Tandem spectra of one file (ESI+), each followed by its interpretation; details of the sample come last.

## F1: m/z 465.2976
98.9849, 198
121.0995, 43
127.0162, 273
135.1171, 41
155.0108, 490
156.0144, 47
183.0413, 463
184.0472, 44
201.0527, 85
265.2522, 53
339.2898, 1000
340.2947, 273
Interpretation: C23H46O7P+; most likely C23H45O7P as [M+H]+. No structure assigned. Class: Glycerophospholipids. Elutes at 8.1 min.
Structure candidates for C23H45O7P [M+H]+, most likely first: CCCCCCCCC=CCCCCCCCC(=O)OCC(O)COP(=O)(O)OCC: 48% | CCCCCCCCC=CCCCCCCCC(=O)OCC(O)COP(=O)(OC)OC: 19% | not listed: 33%

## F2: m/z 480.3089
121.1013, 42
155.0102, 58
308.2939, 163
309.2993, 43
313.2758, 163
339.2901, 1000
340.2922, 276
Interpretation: [M+H]+ of LPE 18:1, C23H46NO7P (rule-based lipid annotation). Elutes at 7.1 min.

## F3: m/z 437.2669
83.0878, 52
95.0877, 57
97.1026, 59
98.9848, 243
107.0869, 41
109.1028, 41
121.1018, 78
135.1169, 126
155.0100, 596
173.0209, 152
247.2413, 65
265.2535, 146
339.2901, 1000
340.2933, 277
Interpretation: C21H41O7P, [M+H]+: LPA 18:1 or an isomer (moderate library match). Elutes at 7.6 min.

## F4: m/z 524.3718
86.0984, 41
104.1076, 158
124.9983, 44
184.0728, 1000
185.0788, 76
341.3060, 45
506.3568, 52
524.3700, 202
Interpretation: LPC 18:0, C26H54NO7P, [M+H]+; lysophosphatidylcholine by its class-specific fragments. Elutes at 7.7 min.

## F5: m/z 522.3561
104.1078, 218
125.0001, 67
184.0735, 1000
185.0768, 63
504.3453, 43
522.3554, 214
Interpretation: Level 3: LPC 18:1 | C26H52NO7P | [M+H]+. Elutes at 7.2 min.

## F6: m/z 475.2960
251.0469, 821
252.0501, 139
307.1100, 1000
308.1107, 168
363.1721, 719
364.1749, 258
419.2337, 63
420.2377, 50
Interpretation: C28H44O4P+; most likely C28H43O4P as [M+H]+. No structure assigned. Elutes at 8.3 min.
Structure candidates for C28H43O4P [M+H]+, most likely first: bis(2,4-ditert-butylphenyl) hydrogen phosphate, CC(C)(C)c1ccc(OP(=O)(O)Oc2ccc(C(C)(C)C)cc2C(C)(C)C)c(C(C)(C)C)c1: 30% | bis(2,6-ditert-butylphenyl) hydrogen phosphate, CC(C)(C)c1cccc(C(C)(C)C)c1OP(=O)(O)Oc1c(C(C)(C)C)cccc1C(C)(C)C: 7% | CC(C)(C)CC(C)(C)c1ccc(OP(=O)(O)Oc2ccc(C(C)(C)CC(C)(C)C)cc2)cc1: 4% | bis(3,5-ditert-butylphenyl) hydrogen phosphate, CC(C)(C)c1cc(OP(=O)(O)Oc2cc(C(C)(C)C)cc(C(C)(C)C)c2)cc(C(C)(C)C)c1: 3% | not listed: 56%

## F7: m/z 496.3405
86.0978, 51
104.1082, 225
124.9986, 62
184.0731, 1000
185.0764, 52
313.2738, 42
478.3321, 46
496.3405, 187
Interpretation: Fragment formulas: 478.3321 C24H49NO6P+, 313.2738 C19H37O3+, 184.0731 C5H15NO4P+, 104.1082 C5H14NO+. Lipid: LPC 16:0 (C24H50NO7P, [M+H]+). Elutes at 7.0 min.

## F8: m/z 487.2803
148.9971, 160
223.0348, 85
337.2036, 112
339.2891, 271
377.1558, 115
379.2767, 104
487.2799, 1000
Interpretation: C23H45NaO7P+; most likely C23H45O7P as [M+Na]+. No structure assigned. Class: Glycerophospholipids. Elutes at 8.1 min.
Structure candidates for C23H45O7P [M+Na]+, most likely first: CCCCCCCCC=CCCCCCCCC(=O)OCC(O)COP(=O)(O)OCC: 30% | CCCCCCCCC=CCCCCCCCC(=O)OCC(O)COP(=O)(OC)OC: 24% | not listed: 46%

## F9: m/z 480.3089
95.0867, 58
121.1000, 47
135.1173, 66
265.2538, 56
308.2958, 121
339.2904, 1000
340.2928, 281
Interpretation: [M+H]+ of LPE 18:1, C23H46NO7P (rule-based lipid annotation). Elutes at 7.0 min.

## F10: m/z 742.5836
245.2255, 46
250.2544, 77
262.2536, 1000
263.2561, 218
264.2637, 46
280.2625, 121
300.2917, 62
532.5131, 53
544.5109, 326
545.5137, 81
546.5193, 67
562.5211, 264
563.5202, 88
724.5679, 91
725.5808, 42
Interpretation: Peaks explained: 544.5109 C36H66NO2+, 262.2536 C18H32N+. C42H80NO9+; most likely C42H79NO9 as [M+H]+. No structure assigned. Class: Sphingolipids. Elutes at 10.5 min.

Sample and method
Source given for the study: food metagenome
MS platform: maXis
Sample: extract: ethanol-water (19:1); material: Chocolate_sweet_or_dark; method: C18 reverse phase UHPLC, ESI positive, Bruker maXis impact HD; food category: food_source_plant; setting: solid material, frozen
Study: GFOP - Food - Beverage - Data set 1
